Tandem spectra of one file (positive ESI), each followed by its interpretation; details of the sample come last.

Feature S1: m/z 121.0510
43.0295 = 0.041
52.0184 = 0.050 C3H2N+
67.0293 = 0.253 C3H3N2+
77.0396 = 0.030
79.0543 = 0.021
94.0398 = 0.581 C4H4N3+
103.0548 = 0.026
121.0508 = 1.000 C5H5N4+ precursor
ID: [M+H]+ of Purine (C5H4N4); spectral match. c1ncc2nc[nH]c2n1. Class: Imidazopyrimidines.

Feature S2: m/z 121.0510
43.0293 = 0.091
52.0180 = 0.044 C3H2N+
60.9870 = 0.021
67.0291 = 0.224 C3H3N2+
77.0384 = 0.069
94.0400 = 0.685 C4H4N3+
121.0505 = 1.000 C5H5N4+ precursor
ID: Putatively Purine (C5H4N4, [M+H]+): n1cnc2[nH]cnc2c1. (Organoheterocyclic compounds > Imidazopyrimidines).

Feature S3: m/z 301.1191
85.0289 = 0.068 C4H5O2+
210.0882 = 0.033
212.1046 = 0.083
226.0735 = 0.058
227.1182 = 0.208 C14H15N2O+
238.0847 = 0.038
240.0885 = 0.126 C14H12N2O2+•
241.0975 = 0.290 C14H13N2O2+
255.1126 = 1.000 C15H15N2O2+
283.1073 = 0.108 C16H15N2O3+
ID: The ion is C16H17N2O4+. (p = 1.00).

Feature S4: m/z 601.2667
191.1166 = 0.051
255.1121 = 0.145 C15H15N2O2+
283.1078 = 0.036
284.1268 = 0.047 C17H18NO3+
285.1214 = 0.120
299.1390 = 0.142 C17H19N2O3+
300.1463 = 0.220 C17H20N2O3+•
301.1178 = 1.000 C16H17N2O4+
301.1523 = 0.689 C14H23NO6+•
302.1213 = 0.078
302.1548 = 0.060
393.1440 = 0.104 C22H21N2O5+
411.1546 = 0.245 C22H23N2O6+
601.2637 = 0.906 C33H37N4O7+ precursor
ID: Likely formula C33H36N4O7 ([M+H]+, ion C33H37N4O7+). Class: Tetrapyrroles and derivatives. (p = 0.94).

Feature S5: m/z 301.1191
85.0277 = 0.109 C4H5O2+
169.1003 = 0.030
198.0805 = 0.034
210.0906 = 0.039
212.0994 = 0.090
213.1017 = 0.060 C13H13N2O+
226.0750 = 0.051
227.1174 = 0.219 C14H15N2O+
238.0866 = 0.039
240.0892 = 0.191 C14H12N2O2+•
241.0972 = 0.363 C14H13N2O2+
255.1125 = 1.000 C15H15N2O2+
256.1143 = 0.041
283.1064 = 0.208 C16H15N2O3+
ID: The ion is C16H17N2O4+. (p = 1.00).

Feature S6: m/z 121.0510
40.0182 = 0.023 C2H2N+
43.0299 = 0.021
52.0184 = 0.037 C3H2N+
65.0386 = 0.016
67.0290 = 0.176 C3H3N2+
77.0384 = 0.039
91.0538 = 0.027
94.0399 = 0.524 C4H4N3+
103.0554 = 0.021
105.0696 = 0.018
121.0505 = 1.000 C5H5N4+ precursor
ID: [M+H]+, C5H4N4, c1ncc2nc[nH]c2n1, Purine [level 2]. Class: Organoheterocyclic compounds / Imidazopyrimidines.

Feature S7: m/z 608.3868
45.0339 = 0.404
87.0438 = 0.115 C4H7O2+
89.0598 = 1.000 C4H9O2+
131.0710 = 0.056
133.0858 = 0.916 C6H13O3+
134.0888 = 0.034
175.0970 = 0.053
177.1118 = 0.382 C8H17O4+
221.1380 = 0.076 C10H21O5+
265.1652 = 0.063
309.1914 = 0.046 C14H29O7+
591.3578 = 0.415
592.3602 = 0.063
608.3843 = 0.164 C26H58NO14+ precursor
ID: Tentative: HO-PEG13-OH (C26H54O14, [M+NH4]+), C(COCCOCCOCCOCCOCCOCCOCCOCCOCCO)OCCOCCOCCO, or a close isomer.

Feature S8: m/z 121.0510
40.0188 = 0.022 C2H2N+
52.0183 = 0.067 C3H2N+
67.0292 = 0.273 C3H3N2+
77.0386 = 0.040
93.0684 = 0.022
94.0399 = 0.572 C4H4N3+
121.0506 = 1.000 C5H5N4+ precursor
ID: Level 2: Purine | C5H4N4 | [M+H]+ | c1ncc2nc[nH]c2n1. (Organoheterocyclic compounds > Imidazopyrimidines).

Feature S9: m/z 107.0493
51.0229 = 0.243 C4H3+
53.0392 = 0.126 C4H5+
55.0179 = 0.279 C3H3O+
62.9825 = 0.030
77.0385 = 1.000 C6H5+
79.0533 = 0.035
81.0337 = 0.030
91.0534 = 0.032
107.0487 = 0.187 C7H7O+ precursor
ID: The ion is C7H7O+. (p = 1.00).

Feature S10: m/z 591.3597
45.0340 = 0.460
87.0439 = 0.117 C4H7O2+
89.0598 = 1.000 C4H9O2+
131.0699 = 0.061 C6H11O3+
133.0860 = 0.664 C6H13O3+
177.1114 = 0.206 C8H17O4+
221.1385 = 0.034 C10H21O5+
591.3555 = 0.035 C26H55O14+ precursor
ID: [M+H]+ of C26H54O14. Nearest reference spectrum HO-PEG13-OH, OCCOCCOCCOCCOCCOCCOCCOCCOCCOCCOCCOCCOCCO; the fit is partial, so an isomer is as likely.

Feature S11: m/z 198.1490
41.0388 = 0.107 C3H5+
43.0546 = 0.329 C3H7+
44.0126 = 0.096 CH2NO+
55.0180 = 0.123 C3H3O+
55.0538 = 0.292 C4H7+
57.0699 = 0.193 C4H9+
67.0540 = 0.160 C5H7+
69.0697 = 1.000 C5H9+
71.0499 = 0.066 C4H7O+
71.0857 = 0.068 C5H11+
79.0547 = 0.175 C6H7+
81.0697 = 0.093 C6H9+
83.0486 = 0.101 C5H7O+
83.0848 = 0.201 C6H11+
86.0596 = 0.109 C4H8NO+
91.0528 = 0.077
93.0699 = 0.425 C7H9+
95.0577 = 0.092
95.0841 = 0.078
97.0643 = 0.207 C6H9O+
97.9440 = 0.059
107.0836 = 0.257
109.1002 = 0.104 C8H13+
110.0953 = 0.083 C7H12N+
128.1429 = 0.089 C8H18N+
135.1155 = 0.197
152.1428 = 0.235 C10H18N+
168.0773 = 0.078
ID: The ion is C11H20NO2+. (p = 0.99).

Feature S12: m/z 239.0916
45.0336 = 0.042 C2H5O+
55.0187 = 0.092 C3H3O+
69.0315 = 0.033
71.0858 = 0.036
79.0535 = 0.078 C6H7+
83.0851 = 0.030
91.0532 = 0.095 C7H7+
93.0706 = 0.034
95.0851 = 0.032
96.9385 = 0.049
101.0944 = 0.046
119.0480 = 0.064 C8H7O+
119.0849 = 0.068 C9H11+
129.0691 = 0.045 C10H9+
135.0802 = 0.037
147.0812 = 0.175 C10H11O+
149.0946 = 0.080
150.0631 = 0.033
161.0596 = 0.055 C10H9O2+
165.0547 = 0.205 C9H9O3+
165.0919 = 0.049
175.0745 = 0.042 C11H11O2+
176.9961 = 0.030
179.0704 = 0.820 C10H11O3+
193.0860 = 1.000 C11H13O3+
194.0894 = 0.043
198.0113 = 0.037
ID: Likely formula C12H14O5 ([M+H]+, ion C12H15O5+). (p = 0.77).
Ranked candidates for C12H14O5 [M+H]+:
3-carboxy-4-methyl-5-propylene-2-furanpropanoic acid, CC=Cc1oc(CCC(=O)O)c(C(=O)O)c1C, p=40%
3,4-dimethyl-5-carboxyethyl-2-furanacrylic acid, Cc1c(C=CC(=O)O)oc(CCC(=O)O)c1C, p=5%
not listed, p=55%

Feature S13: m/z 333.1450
42.0351 = 0.045
96.0443 = 0.063 C5H6NO+
120.0813 = 0.062 C8H10N+
136.0749 = 0.224 C8H10NO+
148.0750 = 0.112 C9H10NO+
162.0553 = 0.104 C9H8NO2+
162.0762 = 0.090 C6H12NO4+
163.0853 = 0.074
187.0858 = 0.068 C11H11N2O+
190.0869 = 0.051 C11H12NO2+
205.0966 = 0.590 C11H13N2O2+
206.0814 = 0.078 C11H12NO3+
206.1037 = 0.136
207.1110 = 0.131
212.1043 = 0.045
215.1167 = 0.063 C13H15N2O+
216.0982 = 0.045
231.1097 = 0.075
238.0835 = 0.044
240.0840 = 0.063
241.0971 = 0.239 C14H13N2O2+
255.1129 = 1.000 C15H15N2O2+
256.1173 = 0.061
273.1227 = 0.102 C15H17N2O3+
283.1072 = 0.347 C16H15N2O3+
301.1173 = 0.198 C16H17N2O4+
315.1336 = 0.132 C17H19N2O4+
333.1426 = 0.141 C17H21N2O5+ precursor
ID: Ion formula probably C17H21N2O5+. (p = 0.69).

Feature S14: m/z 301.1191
43.0176 = 0.057 C2H3O+
85.0274 = 0.039
99.0442 = 0.032
120.0448 = 0.039
141.9563 = 0.034
164.8720 = 0.126
168.0804 = 0.053 C12H10N+
184.1122 = 0.059 C13H14N+
185.0785 = 0.034
210.0879 = 0.051
212.1033 = 0.035
213.1027 = 0.034
226.0728 = 0.097
227.0813 = 0.066 C13H11N2O2+
227.1175 = 0.328 C14H15N2O+
228.0839 = 0.044
232.0028 = 0.037
238.0832 = 0.051
240.0892 = 0.190 C14H12N2O2+•
241.0966 = 0.395 C14H13N2O2+
255.1123 = 1.000 C15H15N2O2+
256.1156 = 0.053
257.1247 = 0.031
283.1070 = 0.135 C16H15N2O3+
301.1161 = 0.043 C16H17N2O4+ precursor
ID: The ion is C16H17N2O4+. (p = 1.00).

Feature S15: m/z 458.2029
121.0517 = 0.040
141.0179 = 0.084 C6H5O4+
151.0751 = 1.000 C9H11O2+
247.1324 = 0.586 C15H19O3+
248.1362 = 0.031
265.1436 = 0.269 C15H21O4+
ID: Likely formula C21H28O10 ([M+NH4]+, ion C21H32NO10+). Class: Organooxygen compounds. (p = 1.00).
Ranked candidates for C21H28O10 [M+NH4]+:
gamma-CEHC glucuronide, Cc1c(OC2OC(C(=O)O)C(O)C(O)C2O)cc2c(c1C)OC(C)(CCC(=O)O)CC2, p=45%
not listed, p=55%

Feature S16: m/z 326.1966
60.0810 = 0.119 C3H10N+
85.0283 = 1.000 C4H5O2+
86.0331 = 0.037
144.1015 = 0.068 C7H14NO2+
165.0914 = 0.142 C10H13O2+
183.1017 = 0.731 C10H15O3+
267.1230 = 0.281 C14H19O5+
326.1956 = 0.139 C17H28NO5+ precursor
ID: [M+H]+ of CAR 10:3;O, C17H27NO5 (rule-based lipid annotation).

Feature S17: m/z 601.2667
182.0446 = 0.039
190.1250 = 0.033
191.1168 = 0.091 C11H15N2O+
241.1361 = 0.032
255.1121 = 0.198 C15H15N2O2+
267.1194 = 0.050
283.1041 = 0.043 C11H15N4O5+
284.1273 = 0.056 C17H18NO3+
285.1227 = 0.108 C16H17N2O3+
299.1400 = 0.192
300.1470 = 0.210 C17H20N2O3+•
301.0683 = 0.031
301.1180 = 1.000 C16H17N2O4+
301.1525 = 0.828 C14H23NO6+•
302.1257 = 0.093
302.1578 = 0.075
303.1307 = 0.031
375.1304 = 0.058 C17H19N4O6+
393.1426 = 0.156 C22H21N2O5+
394.1487 = 0.031
411.1562 = 0.397 C25H21N3O3+•
420.1938 = 0.034
426.1635 = 0.033
438.1622 = 0.033
493.7034 = 0.031
561.2762 = 0.037
601.2656 = 0.881 C33H37N4O7+ precursor
ID: Likely formula C33H36N4O7 ([M+H]+, ion C33H37N4O7+). Class: Tetrapyrroles and derivatives. (p = 0.92).

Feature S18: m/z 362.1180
120.0804 = 0.147 C8H10N+
136.0760 = 0.055 C8H10NO+
149.0710 = 0.614 C8H9N2O+
150.0914 = 1.000 C9H12NO+
151.0988 = 0.281 C9H13NO+•
166.0860 = 0.205 C9H12NO2+
168.1019 = 0.577 C9H14NO2+
195.0225 = 0.348
214.0524 = 0.279 C9H12NO3S+
283.1303 = 0.040
298.1548 = 0.604 C17H20N3O2+
299.1576 = 0.041
362.1168 = 0.740 C17H20N3O4S+ precursor
ID: [M+H]+ of C17H19N3O4S. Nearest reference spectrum Omeprazole sulfone, c1(OC)ccc2[nH]c(S(=O)(=O)Cc3ncc(C)c(OC)c3C)nc2c1; the fit is partial, so an isomer is as likely. (Benzimidazoles).

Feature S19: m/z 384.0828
107.0722 = 0.168 C7H9N+•
138.0544 = 1.000 C7H8NO2+ (piece *c1nccc(OC)c1OC)
152.0704 = 0.032 C8H10NO2+ (piece *Cc1nccc(OC)c1OC)
153.0776 = 0.303 C8H11NO2+•
200.0369 = 0.601 C8H10NO3S+ (piece *S(=O)Cc1nccc(OC)c1OC)
253.0796 = 0.042
ID: [M+H]+, C16H15F2N3O4S, c1(OC)ccnc(CS(=O)c2nc3ccc(OC(F)F)cc3[nH]2)c1OC, Pantoprazole [level 2]. Class: Benzimidazoles.

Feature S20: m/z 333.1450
43.0180 = 0.103 C2H3O+
136.0755 = 0.180 C8H10NO+
138.0555 = 0.088 C7H8NO2+
148.0749 = 0.113 C9H10NO+
160.0747 = 0.103 C10H10NO+
162.0544 = 0.067 C9H8NO2+
162.0813 = 0.204
163.0860 = 0.507 C9H11N2O+
164.0936 = 0.195 C9H12N2O+•
172.0748 = 0.050 C11H10NO+
174.0907 = 0.148 C11H12NO+
187.0865 = 0.611 C11H11N2O+
188.0710 = 0.422 C11H10NO2+
189.0763 = 0.093
190.0850 = 0.073 C11H12NO2+
191.0807 = 0.292 C10H11N2O2+
205.0968 = 1.000 C11H13N2O2+
206.1013 = 0.137
207.1142 = 0.139
214.0829 = 0.051
215.1178 = 0.186 C13H15N2O+
216.1025 = 0.059 C13H14NO2+
231.1124 = 0.089 C13H15N2O2+
255.1145 = 0.081
269.1284 = 0.049 C16H17N2O2+
283.1070 = 0.078 C16H15N2O3+
315.1333 = 0.180 C17H19N2O4+
333.1440 = 0.525 C17H21N2O5+ precursor
ID: C17H21N2O5+ fits the precursor and fragments; [M+H]+ of C17H20N2O5. Structure not assigned.

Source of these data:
Organism: Homo sapiens
MS platform: 6545 Q-TOF LC/MS
Study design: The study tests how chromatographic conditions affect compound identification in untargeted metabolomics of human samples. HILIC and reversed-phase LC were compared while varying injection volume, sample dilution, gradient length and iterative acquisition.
Dose: 25 uL injection
Dataset: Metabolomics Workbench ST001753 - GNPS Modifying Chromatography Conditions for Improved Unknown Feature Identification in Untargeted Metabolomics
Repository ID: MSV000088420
